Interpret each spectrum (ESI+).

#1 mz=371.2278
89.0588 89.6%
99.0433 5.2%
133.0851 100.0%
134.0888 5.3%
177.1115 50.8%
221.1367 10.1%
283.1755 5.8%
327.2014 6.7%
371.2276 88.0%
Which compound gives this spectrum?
Ion formula C16H35O9+; adduct and structure open. Class: Organooxygen compounds. RT 167 s.
Peak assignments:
- 89.0588 C4H9O2+
- 99.0433 C5H7O2+
- 133.0851 C6H13O3+
- 177.1115 C8H17O4+
- 221.1367 C10H21O5+
- 327.2014 C14H31O8+ (C2H4O lost)
- 371.2276 C16H35O9+ precursor

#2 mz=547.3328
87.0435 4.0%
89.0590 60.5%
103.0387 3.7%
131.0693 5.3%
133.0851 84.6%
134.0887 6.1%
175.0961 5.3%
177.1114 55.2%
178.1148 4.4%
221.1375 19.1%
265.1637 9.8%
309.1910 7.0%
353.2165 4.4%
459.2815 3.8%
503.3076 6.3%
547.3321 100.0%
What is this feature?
Ion formula C24H51O13+; adduct and structure open. Class: Organooxygen compounds. RT 185 s.
Peak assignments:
- 87.0435 C4H7O2+
- 89.0590 C4H9O2+
- 103.0387 C4H7O3+
- 131.0693 C6H11O3+
- 133.0851 C6H13O3+
- 175.0961 C8H15O4+
- 177.1114 C8H17O4+
- 221.1375 C10H21O5+
- 265.1637 C12H25O6+
- 353.2165 C16H33O8+
- 547.3321 C24H51O13+ precursor

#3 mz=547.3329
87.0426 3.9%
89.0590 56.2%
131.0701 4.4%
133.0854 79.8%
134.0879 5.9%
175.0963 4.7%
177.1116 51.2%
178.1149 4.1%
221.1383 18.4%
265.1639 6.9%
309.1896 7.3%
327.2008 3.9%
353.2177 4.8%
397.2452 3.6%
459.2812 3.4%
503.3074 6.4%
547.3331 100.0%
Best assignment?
Ion formula C24H51O13+; adduct and structure open. Class: Organooxygen compounds. RT 187 s.
Peak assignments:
- 89.0590 C4H9O2+
- 131.0701 C6H11O3+
- 133.0854 C6H13O3+
- 175.0963 C8H15O4+
- 177.1116 C8H17O4+
- 221.1383 C10H21O5+
- 265.1639 C12H25O6+
- 309.1896 C14H29O7+
- 327.2008 C14H31O8+
- 547.3331 C24H51O13+ precursor

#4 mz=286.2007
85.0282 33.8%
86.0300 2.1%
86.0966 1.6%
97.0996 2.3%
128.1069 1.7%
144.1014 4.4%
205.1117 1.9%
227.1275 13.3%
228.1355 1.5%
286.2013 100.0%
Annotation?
Fragments are those of a acylcarnitine. Mass fits CAR 8:1, C15H27NO4, as [M+H]+. The chain is known only by its carbons and double bonds. RT 214 s.
Peak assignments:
- 85.0282 C4H5O2+
- 86.0966 C5H12N+
- 128.1069 C7H14NO+
- 144.1014 C7H14NO2+
- 227.1275 C12H19O4+ (C3H9N lost)
- 286.2013 C15H28NO4+ precursor

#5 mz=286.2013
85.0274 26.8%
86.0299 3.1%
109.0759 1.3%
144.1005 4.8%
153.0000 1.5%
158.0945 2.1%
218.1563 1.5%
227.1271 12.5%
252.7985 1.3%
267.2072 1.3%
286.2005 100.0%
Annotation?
acylcarnitine; CAR 8:1; C15H27NO4; [M+H]+. Double-bond position and branching are not determined. RT 215 s.
Peak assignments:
- 85.0274 C4H5O2+
- 144.1005 C7H14NO2+
- 227.1271 C12H19O4+ (C3H9N lost)
- 286.2005 C15H28NO4+ precursor

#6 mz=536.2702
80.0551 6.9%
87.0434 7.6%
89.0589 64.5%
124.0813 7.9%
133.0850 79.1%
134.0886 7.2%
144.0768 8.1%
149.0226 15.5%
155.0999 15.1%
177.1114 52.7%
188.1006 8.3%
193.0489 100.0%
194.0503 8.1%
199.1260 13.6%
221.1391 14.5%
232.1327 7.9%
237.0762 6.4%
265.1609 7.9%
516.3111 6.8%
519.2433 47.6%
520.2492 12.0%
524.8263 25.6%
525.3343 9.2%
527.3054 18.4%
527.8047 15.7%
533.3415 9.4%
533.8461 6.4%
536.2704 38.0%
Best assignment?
Likely formula C24H38O12 ([M+NH4]+, ion C24H42NO12+). Class: Benzene and substituted derivatives. RT 222 s.
Possible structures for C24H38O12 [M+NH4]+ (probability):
- 19% O=C(O)c1ccccc1C(=O)OCCOCCOCCOCCOCCOCCOCCOCCO (in silico)
- 5% O=C(OCCOCCOCCOCCO)c1ccccc1C(=O)OCCOCCOCCOCCO
- 76% other
Peak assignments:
- 87.0434 C4H7O2+
- 89.0589 C4H9O2+
- 133.0850 C6H13O3+
- 149.0226 C8H5O3+
- 177.1114 C8H17O4+
- 193.0489 C10H9O4+
- 221.1391 C13H19NO2+•
- 232.1327 C14H18NO2+
- 519.2433 C24H39O12+ (NH3 lost)
- 536.2704 C24H42NO12+ precursor

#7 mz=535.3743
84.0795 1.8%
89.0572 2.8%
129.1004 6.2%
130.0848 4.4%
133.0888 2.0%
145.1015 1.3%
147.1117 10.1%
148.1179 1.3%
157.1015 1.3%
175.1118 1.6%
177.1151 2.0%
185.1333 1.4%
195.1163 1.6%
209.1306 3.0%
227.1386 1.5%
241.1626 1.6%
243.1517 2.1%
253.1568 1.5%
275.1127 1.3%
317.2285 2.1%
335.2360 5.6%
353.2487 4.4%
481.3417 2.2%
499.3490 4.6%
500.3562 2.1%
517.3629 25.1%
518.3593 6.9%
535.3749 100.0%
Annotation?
Likely formula C30H50N2O6 ([M+H]+, ion C30H51N2O6+). Class: Steroids and steroid derivatives. RT 229 s.
Possible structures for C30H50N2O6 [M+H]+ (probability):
- 18% CC(CCC(=O)NC(CCCCN)C(=O)O)C1CCC2C3C(=O)CC4CC(O)CCC4(C)C3CC(O)C12C (in silico)
- 82% other
Peak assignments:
- 84.0795 C5H10N+
- 130.0848 C6H12NO2+
- 147.1117 C6H15N2O2+
- 175.1118 C12H15O+
- 195.1163 C15H15+
- 209.1306 C16H17+
- 227.1386 C11H19N2O3+
- 253.1568 C18H21O+
- 481.3417 C30H45N2O3+ (3 H2O lost)
- 499.3490 C30H47N2O4+ (2 H2O lost)
- 517.3629 C30H49N2O5+ (H2O lost)
- 535.3749 C30H51N2O6+ precursor

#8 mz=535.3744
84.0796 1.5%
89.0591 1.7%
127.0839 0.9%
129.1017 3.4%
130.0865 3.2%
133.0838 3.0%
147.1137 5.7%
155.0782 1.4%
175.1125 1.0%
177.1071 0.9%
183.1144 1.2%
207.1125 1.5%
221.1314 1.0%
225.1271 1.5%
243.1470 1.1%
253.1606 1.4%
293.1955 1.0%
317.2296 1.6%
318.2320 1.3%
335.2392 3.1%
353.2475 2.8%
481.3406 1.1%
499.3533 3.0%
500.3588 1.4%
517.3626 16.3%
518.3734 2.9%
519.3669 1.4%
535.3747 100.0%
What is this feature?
Likely formula C30H50N2O6 ([M+H]+, ion C30H51N2O6+). Class: Steroids and steroid derivatives. RT 230 s.
Possible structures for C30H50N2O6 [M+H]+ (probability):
- 18% CC(CCC(=O)NC(CCCCN)C(=O)O)C1CCC2C3C(=O)CC4CC(O)CCC4(C)C3CC(O)C12C (in silico)
- 82% other
Peak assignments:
- 84.0796 C5H10N+
- 129.1017 C6H13N2O+
- 130.0865 C6H12NO2+
- 207.1125 C11H15N2O2+
- 221.1314 C17H17+
- 225.1271 C16H17O+
- 243.1470 C15H19N2O+
- 293.1955 C14H29O6+
- 317.2296 C17H33O5+
- 481.3406 C30H45N2O3+ (3 H2O lost)
- 499.3533 C30H47N2O4+ (2 H2O lost)
- 517.3626 C30H49N2O5+ (H2O lost)
- 535.3747 C30H51N2O6+ precursor

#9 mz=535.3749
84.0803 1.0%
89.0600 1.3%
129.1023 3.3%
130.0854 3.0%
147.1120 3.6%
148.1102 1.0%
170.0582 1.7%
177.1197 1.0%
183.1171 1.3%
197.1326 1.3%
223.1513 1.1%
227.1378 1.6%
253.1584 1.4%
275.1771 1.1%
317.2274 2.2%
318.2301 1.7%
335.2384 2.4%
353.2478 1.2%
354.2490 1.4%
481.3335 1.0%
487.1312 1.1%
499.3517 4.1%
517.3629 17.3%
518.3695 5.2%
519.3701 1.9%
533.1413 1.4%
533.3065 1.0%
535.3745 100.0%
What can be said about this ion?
Likely formula C30H50N2O6 ([M+H]+, ion C30H51N2O6+). Class: Steroids and steroid derivatives. RT 233 s.
Possible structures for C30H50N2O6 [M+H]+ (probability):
- 18% CC(CCC(=O)NC(CCCCN)C(=O)O)C1CCC2C3C(=O)CC4CC(O)CCC4(C)C3CC(O)C12C (in silico)
- 82% other
Peak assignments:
- 84.0803 C5H10N+
- 129.1023 C6H13N2O+
- 130.0854 C6H12NO2+
- 147.1120 C6H15N2O2+
- 227.1378 C11H19N2O3+
- 253.1584 C18H21O+
- 275.1771 C21H23+
- 499.3517 C30H47N2O4+ (2 H2O lost)
- 517.3629 C30H49N2O5+ (H2O lost)
- 518.3695 C30H50N2O5+•
- 535.3745 C30H51N2O6+ precursor

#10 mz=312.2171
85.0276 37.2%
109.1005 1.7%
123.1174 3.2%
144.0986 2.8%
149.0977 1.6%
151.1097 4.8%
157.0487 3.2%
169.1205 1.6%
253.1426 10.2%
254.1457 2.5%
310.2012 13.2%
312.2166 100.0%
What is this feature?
Ion formula C17H30NO4+; adduct and structure open. Class: Fatty Acyls. RT 238 s.
Peak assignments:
- 85.0276 C4H5O2+
- 109.1005 C8H13+
- 157.0487 C7H9O4+
- 169.1205 C10H17O2+
- 253.1426 C14H21O4+ (C3H9N lost)
- 312.2166 C17H30NO4+ precursor

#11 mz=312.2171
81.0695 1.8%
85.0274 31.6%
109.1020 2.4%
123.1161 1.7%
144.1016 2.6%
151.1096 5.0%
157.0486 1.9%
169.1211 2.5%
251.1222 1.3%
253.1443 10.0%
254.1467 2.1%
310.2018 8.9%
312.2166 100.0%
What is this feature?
Lipid: CAR 10:2 (C17H29NO4, [M+H]+). RT 240 s.
Peak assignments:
- 81.0695 C6H9+
- 85.0274 C4H5O2+
- 123.1161 C9H15+
- 144.1016 C7H14NO2+
- 157.0486 C7H9O4+
- 169.1211 C10H17O2+
- 312.2166 C17H30NO4+ precursor

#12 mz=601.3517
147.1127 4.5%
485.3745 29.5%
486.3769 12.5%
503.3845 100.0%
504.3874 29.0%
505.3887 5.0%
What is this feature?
Likely formula C30H52N2O8S ([M+H]+, ion C30H53N2O8S+). Class: Steroids and steroid derivatives. RT 248 s.
Peak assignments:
- 147.1127 C6H15N2O2+
- 485.3745 C27H53N2O3S+
- 503.3845 C30H51N2O4+ (H2O4S lost)

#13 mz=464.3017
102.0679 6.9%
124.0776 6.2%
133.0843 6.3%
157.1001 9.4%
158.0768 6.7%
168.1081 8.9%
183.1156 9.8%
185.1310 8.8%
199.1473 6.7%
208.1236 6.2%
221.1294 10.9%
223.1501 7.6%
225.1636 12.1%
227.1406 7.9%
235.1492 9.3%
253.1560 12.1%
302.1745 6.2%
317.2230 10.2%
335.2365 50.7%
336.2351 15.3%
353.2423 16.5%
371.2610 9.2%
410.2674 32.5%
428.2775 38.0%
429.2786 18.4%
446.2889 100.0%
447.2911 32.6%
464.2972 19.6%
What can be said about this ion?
Likely formula C26H41NO6 ([M+H]+, ion C26H42NO6+). Class: Steroids and steroid derivatives. RT 250 s.
Possible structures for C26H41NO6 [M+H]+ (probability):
- 44% 7-oxo-glycodeoxycholate, CC(CCC(=O)NCC(=O)O)C1CCC2C3C(=O)CC4CC(O)CCC4(C)C3CC(O)C12C
- 56% other
Peak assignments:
- 157.1001 C12H13+
- 183.1156 C14H15+
- 185.1310 C14H17+
- 199.1473 C15H19+
- 225.1636 C17H21+
- 253.1560 C18H21O+
- 302.1745 C18H24NO3+
- 317.2230 C24H29+
- 335.2365 C24H31O+
- 336.2351 C16H34NO6+
- 410.2674 C26H36NO3+ (3 H2O lost)
- 428.2775 C26H38NO4+ (2 H2O lost)
- 446.2889 C26H40NO5+ (H2O lost)
- 464.2972 C26H42NO6+ precursor

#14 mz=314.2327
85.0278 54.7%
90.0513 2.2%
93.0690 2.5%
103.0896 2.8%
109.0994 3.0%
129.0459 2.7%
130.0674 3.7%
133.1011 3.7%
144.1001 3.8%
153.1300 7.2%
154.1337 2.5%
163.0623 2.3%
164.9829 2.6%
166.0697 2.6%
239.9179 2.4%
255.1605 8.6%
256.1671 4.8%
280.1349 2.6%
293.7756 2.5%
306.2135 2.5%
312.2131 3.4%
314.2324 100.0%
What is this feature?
Ion formula C17H32NO4+; adduct and structure open. Class: Fatty Acyls. RT 258 s.
Peak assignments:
- 85.0278 C4H5O2+
- 93.0690 C7H9+
- 133.1011 C10H13+
- 314.2324 C17H32NO4+ precursor

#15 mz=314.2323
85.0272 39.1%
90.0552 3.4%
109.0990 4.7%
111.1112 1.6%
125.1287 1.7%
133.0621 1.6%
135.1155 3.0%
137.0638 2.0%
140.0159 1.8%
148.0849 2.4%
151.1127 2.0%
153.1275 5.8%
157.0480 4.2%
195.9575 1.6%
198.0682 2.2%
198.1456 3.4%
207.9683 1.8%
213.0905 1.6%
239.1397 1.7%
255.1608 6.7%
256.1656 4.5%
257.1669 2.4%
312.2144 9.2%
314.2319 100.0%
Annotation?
Ion formula C17H32NO4+; adduct and structure open. Class: Fatty Acyls. RT 259 s.
Peak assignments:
- 85.0272 C4H5O2+
- 90.0552 C3H8NO2+
- 135.1155 C10H15+
- 153.1275 C10H17O+
- 157.0480 C7H9O4+
- 314.2319 C17H32NO4+ precursor

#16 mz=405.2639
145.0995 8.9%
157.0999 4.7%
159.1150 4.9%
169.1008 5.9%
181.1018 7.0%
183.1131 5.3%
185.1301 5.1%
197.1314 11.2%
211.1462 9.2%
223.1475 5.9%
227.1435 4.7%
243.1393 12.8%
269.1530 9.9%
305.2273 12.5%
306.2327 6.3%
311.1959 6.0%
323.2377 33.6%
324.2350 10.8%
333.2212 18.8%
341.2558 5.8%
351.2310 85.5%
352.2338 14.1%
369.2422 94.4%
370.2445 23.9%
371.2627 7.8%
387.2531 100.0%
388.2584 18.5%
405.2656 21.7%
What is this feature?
C24H36O5, [M+H]+: 3a-7,12-diketo-cholanic-acid or an isomer (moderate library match). C1(O)CCC2(C)C(CC(=O)C3C2CC(=O)C2(C)C(C(C)CCC(=O)O)CCC32)C1. (Steroids and steroid derivatives). RT 260 s.
Peak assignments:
- 197.1314 C15H17+
- 211.1462 C16H19+
- 333.2212 C24H29O+ (H8O4 lost)
- 351.2310 C24H31O2+ (3 H2O lost)
- 369.2422 C24H33O3+ (2 H2O lost)
- 387.2531 C24H35O4+ (H2O lost)
- 405.2656 C24H37O5+ precursor

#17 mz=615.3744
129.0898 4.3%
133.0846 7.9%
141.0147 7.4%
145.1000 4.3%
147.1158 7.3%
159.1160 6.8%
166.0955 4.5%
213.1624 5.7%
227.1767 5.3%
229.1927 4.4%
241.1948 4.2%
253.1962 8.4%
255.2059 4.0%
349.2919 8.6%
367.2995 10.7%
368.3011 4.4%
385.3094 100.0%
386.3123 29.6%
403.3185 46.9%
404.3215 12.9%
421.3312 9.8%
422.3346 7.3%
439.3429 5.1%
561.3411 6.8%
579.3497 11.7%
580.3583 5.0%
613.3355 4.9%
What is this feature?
Likely formula C32H54O11 ([M+H]+, ion C32H55O11+). Class: Steroids and steroid derivatives. RT 262 s.
Peak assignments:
- 129.0898 C7H13O2+
- 133.0846 C6H13O3+
- 145.1000 C11H13+
- 147.1158 C11H15+
- 159.1160 C12H15+
- 213.1624 C16H21+
- 229.1927 C17H25+
- 241.1948 C18H25+
- 349.2919 C19H41O5+
- 385.3094 C26H41O2+
- 403.3185 C26H43O3+
- 421.3312 C26H45O4+
- 561.3411 C32H49O8+ (3 H2O lost)
- 579.3497 C32H51O9+ (2 H2O lost)

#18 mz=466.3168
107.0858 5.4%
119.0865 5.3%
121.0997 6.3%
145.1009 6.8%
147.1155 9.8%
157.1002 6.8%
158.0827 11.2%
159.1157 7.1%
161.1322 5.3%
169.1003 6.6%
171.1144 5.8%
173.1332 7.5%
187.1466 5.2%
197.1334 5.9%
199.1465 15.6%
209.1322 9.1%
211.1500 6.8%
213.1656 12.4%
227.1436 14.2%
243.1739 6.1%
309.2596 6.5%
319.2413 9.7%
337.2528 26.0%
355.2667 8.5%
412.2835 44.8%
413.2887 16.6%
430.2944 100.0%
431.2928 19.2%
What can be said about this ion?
Tentative: glycocholic acid (C26H43NO6, [M+H]+), CC(CCC(=O)NCC(=O)O)C1CCC2C3C(O)CC4CC(O)CCC4(C)C3CC(O)C12C, or a close isomer. Ambiguous: glycohyocholic acid (CC(CCC(=O)NCC(=O)O)C1CCC2C3C(O)C(O)C4CC(O)CCC4(C)C3CCC12C) fits too. Class: Lipids and lipid-like molecules / Steroids and steroid derivatives. RT 265 s.
Peak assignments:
- 157.1002 C12H13+
- 159.1157 C12H15+
- 169.1003 C13H13+
- 187.1466 C14H19+
- 199.1465 C15H19+
- 209.1322 C16H17+
- 243.1739 C17H23O+
- 319.2413 C24H31+
- 412.2835 C26H38NO3+ (3 H2O lost)
- 430.2944 C26H40NO4+ (2 H2O lost)

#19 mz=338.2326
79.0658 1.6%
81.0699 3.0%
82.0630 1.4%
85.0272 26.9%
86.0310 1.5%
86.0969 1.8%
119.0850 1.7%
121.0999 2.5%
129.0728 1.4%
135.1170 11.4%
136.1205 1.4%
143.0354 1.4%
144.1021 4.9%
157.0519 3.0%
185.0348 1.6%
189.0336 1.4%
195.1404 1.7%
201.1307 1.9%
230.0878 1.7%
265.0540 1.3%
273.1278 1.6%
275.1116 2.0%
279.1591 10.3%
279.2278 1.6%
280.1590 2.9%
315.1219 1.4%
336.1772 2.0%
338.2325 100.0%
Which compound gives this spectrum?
Level 3: CAR 12:3 | C19H31NO4 | [M+H]+. RT 267 s.
Peak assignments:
- 81.0699 C6H9+
- 85.0272 C4H5O2+
- 86.0969 C5H12N+
- 119.0850 C9H11+
- 121.0999 C9H13+
- 135.1170 C10H15+
- 144.1021 C7H14NO2+
- 157.0519 C10H7NO+•
- 279.1591 C16H23O4+ (C3H9N lost)
- 338.2325 C19H32NO4+ precursor

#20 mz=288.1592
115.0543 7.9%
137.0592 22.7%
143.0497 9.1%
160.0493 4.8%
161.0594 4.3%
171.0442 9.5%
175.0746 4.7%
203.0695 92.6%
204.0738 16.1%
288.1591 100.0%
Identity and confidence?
Ion formula C17H22NO3+; adduct and structure open. Class: Phenols. RT 268 s.
Peak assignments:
- 115.0543 C9H7+
- 137.0592 C8H9O2+
- 161.0594 C10H9O2+
- 171.0442 C11H7O2+
- 175.0746 C11H11O2+
- 203.0695 C12H11O3+ (C5H11N lost)
- 288.1591 C17H22NO3+ precursor

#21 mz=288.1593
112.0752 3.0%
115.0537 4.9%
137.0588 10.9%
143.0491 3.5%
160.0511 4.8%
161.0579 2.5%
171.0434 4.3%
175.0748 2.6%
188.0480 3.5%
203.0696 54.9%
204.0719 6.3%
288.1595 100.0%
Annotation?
Ion formula C17H22NO3+; adduct and structure open. Class: Phenols. RT 269 s.
Peak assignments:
- 112.0752 C6H10NO+
- 115.0537 C9H7+
- 137.0588 C8H9O2+
- 143.0491 C10H7O+
- 161.0579 C10H9O2+
- 171.0434 C11H7O2+
- 175.0748 C11H11O2+
- 203.0696 C12H11O3+ (C5H11N lost)
- 288.1595 C17H22NO3+ precursor

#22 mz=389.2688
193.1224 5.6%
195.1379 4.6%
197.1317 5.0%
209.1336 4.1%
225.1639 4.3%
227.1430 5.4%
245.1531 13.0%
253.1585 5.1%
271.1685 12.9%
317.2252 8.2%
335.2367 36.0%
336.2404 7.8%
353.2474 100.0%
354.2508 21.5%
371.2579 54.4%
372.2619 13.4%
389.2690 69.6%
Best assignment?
Ion formula C24H37O4+; adduct and structure open. Class: Steroids and steroid derivatives. May be an in-source fragment. RT 271 s.
Peak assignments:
- 193.1224 C12H17O2+
- 195.1379 C12H19O2+
- 197.1317 C15H17+
- 227.1430 C16H19O+
- 245.1531 C16H21O2+
- 271.1685 C18H23O2+
- 317.2252 C24H29+ (H8O4 lost)
- 335.2367 C24H31O+ (3 H2O lost)
- 353.2474 C24H33O2+ (2 H2O lost)
- 371.2579 C24H35O3+ (H2O lost)
- 389.2690 C24H37O4+ precursor

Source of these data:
Source: Homo sapiens
MS platform: maXis impact HD
Study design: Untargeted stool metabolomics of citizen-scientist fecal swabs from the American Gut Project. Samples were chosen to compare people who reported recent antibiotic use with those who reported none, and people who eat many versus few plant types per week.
Material: stool (fecal swab)
Extract: 90% ethanol-water
Method: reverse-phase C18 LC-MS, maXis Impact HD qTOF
Title: American Gut Phase 1 - Metabolomics
Keywords: human, stool, fecal, metabolome
MassIVE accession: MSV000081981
